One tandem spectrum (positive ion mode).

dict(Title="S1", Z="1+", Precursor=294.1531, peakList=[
    (69.0296, 4),
    (78.9829, 3),
    (84.0807, 6, "C5H10N+"),
    (86.0967, 22, "C5H12N+"),
    (87.0297, 5),
    (88.0385, 8, "C3H6NO2+"),
    (97.0311, 5),
    (112.0373, 5, "C5H6NO2+"),
    (116.1064, 5, "C6H14NO+"),
    (127.0373, 10, "C6H7O3+"),
    (128.0700, 5, "C6H10NO2+"),
    (128.1044, 14, "C7H14NO+"),
    (128.9497, 13),
    (132.1023, 17, "C6H14NO2+"),
    (138.0531, 9, "C7H8NO2+"),
    (140.1082, 4),
    (143.0544, 12),
    (144.1013, 6, "C7H14NO2+"),
    (156.0769, 3),
    (161.0670, 8),
    (176.9916, 5),
    (210.1119, 7, "C11H16NO3+ (CH8O4 lost)"),
    (212.1265, 32, "C11H18NO3+ (CH6O4 lost)"),
    (230.1390, 100, "C11H20NO4+ (CH2O2 + H2O lost)"),
    (242.0993, 11, "C11H16NO5+ (CH8O2 lost)"),
    (258.1337, 34, "C12H20NO5+ (2 H2O lost)"),
    (276.1306, 4),
    (276.1470, 6)
])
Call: Ion C12H24NO7+, likely [M+H]+ of C12H23NO7; structure open. (p = 0.99). Retention time: 5.8 min.
Candidates for C12H23NO7 [M+H]+, with the chance of each: CC(C)CC(NCC(=O)C(O)C(O)C(O)CO)C(=O)O: 0.06; CC(C)(C)C(N)C(=O)OCC(=O)C(O)C(O)C(O)CO: 0.03; 2-[(2,3,4,5-tetrahydroxyoxan-2-yl)methylamino]hexanoic acid, CCCCC(NCC1(O)OCC(O)C(O)C1O)C(=O)O: 0.03; none of these: 0.88

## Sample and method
Preparation in this study: UPLC-QTOF-MS of vinegar, positive mode.
Study design: Metabolites in vinegar were profiled by UPLC-QTOF-MS.
Method: positive mode UPLC-QTOF
Run type: pooled QC
Data set: Analysis of metabolites in vinegar using UPLC-Qtof-MS
Accession: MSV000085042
